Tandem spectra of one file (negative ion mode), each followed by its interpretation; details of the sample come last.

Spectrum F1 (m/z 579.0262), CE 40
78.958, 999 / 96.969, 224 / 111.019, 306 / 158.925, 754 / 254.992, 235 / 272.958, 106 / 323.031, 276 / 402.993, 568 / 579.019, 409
[M-H]-, C15H22N2O18P2, O=C(O)C1OC(OP(=O)(O)OP(=O)(O)OCC2OC(n3ccc(=O)[nH]c3=O)C(O)C2O)C(O)C(O)C1O, Uridine 5'-diphosphoglucuronic acid [level 2] Regioisomers cannot be ruled out by MS2. (Pyrimidine nucleotides). Retention time: 1.6 min.

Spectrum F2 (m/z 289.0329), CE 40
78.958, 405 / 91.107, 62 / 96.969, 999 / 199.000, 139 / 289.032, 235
Ion C7H14O10P-, likely [M-H]- of C7H15O10P; structure open. Class: Organooxygen compounds. Retention time: 1.9 min.
Chance of each structure for C7H15O10P [M-H]-: O=CC(O)C(O)C(O)C(O)C(O)COP(=O)(O)O (0.11); O=P(O)(O)OCC1OC(O)(CO)C(O)C(O)C1O (0.06); none of these (0.83)

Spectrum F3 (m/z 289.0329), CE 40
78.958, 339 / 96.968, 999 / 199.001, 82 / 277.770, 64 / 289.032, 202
Ion C7H14O10P-, likely [M-H]- of C7H15O10P; structure open. Retention time: 1.9 min.
Chance of each structure for C7H15O10P [M-H]-: O=CC(O)C(O)C(O)C(O)C(O)COP(=O)(O)O (0.11); O=P(O)(O)OCC1OC(O)(CO)C(O)C(O)C1O (0.06); none of these (0.83)

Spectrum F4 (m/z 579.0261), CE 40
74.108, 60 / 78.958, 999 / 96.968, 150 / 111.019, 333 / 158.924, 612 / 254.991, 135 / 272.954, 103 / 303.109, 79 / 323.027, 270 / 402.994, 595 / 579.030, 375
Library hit: Uridine 5'-diphosphoglucuronic acid; C15H22N2O18P2; [M-H]-; O=C(O)C1OC(OP(=O)(O)OP(=O)(O)OCC2OC(n3ccc(=O)[nH]c3=O)C(O)C2O)C(O)C(O)C1O. Regioisomers cannot be ruled out by MS2. Retention time: 1.7 min.

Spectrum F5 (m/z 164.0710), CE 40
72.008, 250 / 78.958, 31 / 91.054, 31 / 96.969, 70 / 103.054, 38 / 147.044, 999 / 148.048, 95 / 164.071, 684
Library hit: Phenylalanine; C9H11NO2; [M-H]-; c1cccc(CC(N)C(=O)O)c1. Retention time: 1.7 min.

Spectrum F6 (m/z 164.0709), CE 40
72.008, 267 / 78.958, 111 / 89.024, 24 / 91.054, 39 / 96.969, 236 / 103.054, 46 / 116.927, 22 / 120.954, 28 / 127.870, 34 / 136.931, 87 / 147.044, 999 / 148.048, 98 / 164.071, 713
Phenylalanine, C9H11NO2, [M-H]-, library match (level 2). SMILES NC(Cc1ccccc1)C(=O)O. Retention time: 1.9 min.

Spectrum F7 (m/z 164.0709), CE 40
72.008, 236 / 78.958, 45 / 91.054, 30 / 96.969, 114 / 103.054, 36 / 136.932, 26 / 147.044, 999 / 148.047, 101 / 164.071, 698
Neutral formula C9H11NO2 ([M-H]-); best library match Phenylalanine, SMILES NC(Cc1ccccc1)C(=O)O. A positional isomer or stereoisomer could give the same spectrum. Retention time: 1.7 min.

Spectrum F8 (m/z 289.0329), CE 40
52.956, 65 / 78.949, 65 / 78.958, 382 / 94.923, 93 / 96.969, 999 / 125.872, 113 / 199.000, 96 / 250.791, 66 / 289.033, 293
Ion C7H14O10P-, likely [M-H]- of C7H15O10P; structure open. Class: Organooxygen compounds. Retention time: 1.6 min.
Chance of each structure for C7H15O10P [M-H]-: O=CC(O)C(O)C(O)C(O)C(O)COP(=O)(O)O (0.11); O=P(O)(O)OCC1OC(O)(CO)C(O)C(O)C1O (0.06); none of these (0.83)

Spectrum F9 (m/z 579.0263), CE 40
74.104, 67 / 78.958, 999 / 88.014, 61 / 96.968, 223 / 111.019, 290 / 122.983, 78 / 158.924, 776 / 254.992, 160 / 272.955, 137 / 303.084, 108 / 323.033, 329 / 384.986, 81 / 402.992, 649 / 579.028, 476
Putatively Uridine 5'-diphosphoglucuronic acid (C15H22N2O18P2, [M-H]-): O=C(O)C1OC(OP(=O)(O)OP(=O)(O)OCC2OC(n3ccc(=O)[nH]c3=O)C(O)C2O)C(O)C(O)C1O Isomers are not excluded. Retention time: 1.6 min.

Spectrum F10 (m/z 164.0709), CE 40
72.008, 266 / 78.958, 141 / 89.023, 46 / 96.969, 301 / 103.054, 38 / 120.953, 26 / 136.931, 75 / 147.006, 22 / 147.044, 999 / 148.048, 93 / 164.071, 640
Level 2: Phenylalanine | C9H11NO2 | [M-H]- | NC(Cc1ccccc1)C(=O)O Isomers are not excluded. Class: Carboxylic acids and derivatives. Retention time: 1.6 min.

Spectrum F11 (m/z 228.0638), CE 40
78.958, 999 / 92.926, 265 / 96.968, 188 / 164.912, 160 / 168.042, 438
Ion formula C6H15NO6P-; adduct and structure open. Class: Organic phosphoric acids and derivatives. Retention time: 1.8 min.

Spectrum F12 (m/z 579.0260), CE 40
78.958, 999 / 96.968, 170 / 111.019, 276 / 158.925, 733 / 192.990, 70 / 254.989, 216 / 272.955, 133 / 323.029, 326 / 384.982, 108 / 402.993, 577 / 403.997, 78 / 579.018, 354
Level 2: Uridine 5'-diphosphoglucuronic acid | C15H22N2O18P2 | [M-H]- | O=C(O)C1OC(OP(=O)(O)OP(=O)(O)OCC2OC(n3ccc(=O)[nH]c3=O)C(O)C2O)C(O)C(O)C1O A positional isomer or stereoisomer could give the same spectrum. Retention time: 1.9 min.

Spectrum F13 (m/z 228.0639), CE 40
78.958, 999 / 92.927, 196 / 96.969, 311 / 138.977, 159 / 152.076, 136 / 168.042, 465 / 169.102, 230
Ion formula C6H15NO6P-; adduct and structure open. Class: Organic phosphoric acids and derivatives. Retention time: 1.6 min.

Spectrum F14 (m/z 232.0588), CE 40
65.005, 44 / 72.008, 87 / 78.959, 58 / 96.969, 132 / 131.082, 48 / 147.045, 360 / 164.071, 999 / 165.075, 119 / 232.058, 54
C9H11NO2, seen as [M-H+HCOONa]-; assigned to Phenylalanine, NC(Cc1ccccc1)C(=O)O. Class: Carboxylic acids and derivatives. This ion alone may not settle the call. Retention time: 1.8 min.

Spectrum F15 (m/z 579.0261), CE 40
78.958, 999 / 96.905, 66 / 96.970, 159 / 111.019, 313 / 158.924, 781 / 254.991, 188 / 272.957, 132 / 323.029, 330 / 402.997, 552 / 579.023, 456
[M-H]- of Uridine 5'-diphosphoglucuronic acid (C15H22N2O18P2); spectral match. C(OP(=O)(O)OP(=O)(O)OC1OC(C(=O)O)C(O)C(O)C1O)C1OC(n2ccc(=O)[nH]c2=O)C(O)C1O A positional isomer or stereoisomer could give the same spectrum. Retention time: 1.9 min.

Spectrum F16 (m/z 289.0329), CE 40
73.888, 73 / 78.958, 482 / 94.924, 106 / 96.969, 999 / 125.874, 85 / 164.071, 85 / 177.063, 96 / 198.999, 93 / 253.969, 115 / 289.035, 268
Ion C7H14O10P-, likely [M-H]- of C7H15O10P; structure open. Class: Organooxygen compounds. Retention time: 1.7 min.
Chance of each structure for C7H15O10P [M-H]-: O=CC(O)C(O)C(O)C(O)C(O)COP(=O)(O)O (0.11); O=P(O)(O)OCC1OC(O)(CO)C(O)C(O)C1O (0.06); none of these (0.83)

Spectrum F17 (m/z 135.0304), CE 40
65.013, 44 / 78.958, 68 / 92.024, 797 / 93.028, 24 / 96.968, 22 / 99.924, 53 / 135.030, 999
Ion formula C5H3N4O-; adduct and structure open. Retention time: 1.6 min.

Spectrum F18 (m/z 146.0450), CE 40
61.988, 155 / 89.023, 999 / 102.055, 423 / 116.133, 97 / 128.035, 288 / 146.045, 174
Ion formula C5H8NO4-; adduct and structure open. Retention time: 1.8 min.

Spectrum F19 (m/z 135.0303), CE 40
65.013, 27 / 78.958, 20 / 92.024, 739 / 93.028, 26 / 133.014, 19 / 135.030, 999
Ion formula C5H3N4O-; adduct and structure open. Class: Imidazopyrimidines. Retention time: 1.7 min.

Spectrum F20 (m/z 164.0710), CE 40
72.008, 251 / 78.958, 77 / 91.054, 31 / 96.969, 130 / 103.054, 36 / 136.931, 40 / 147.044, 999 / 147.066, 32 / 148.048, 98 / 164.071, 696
Neutral formula C9H11NO2 ([M-H]-); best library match Phenylalanine, SMILES NC(Cc1ccccc1)C(=O)O. Belongs to Carboxylic acids and derivatives. Possibly an in-source product of F14. Retention time: 1.8 min.

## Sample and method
Species: Homo sapiens
MS platform: Thermo Orbitrap Exploris 120
This injection: method: negative ion mode, C18; material: whole blood; chromatography: Reversed phase; ACQUITY UPLC BEH C18 (100 x 2.1mm,1.7um)
Data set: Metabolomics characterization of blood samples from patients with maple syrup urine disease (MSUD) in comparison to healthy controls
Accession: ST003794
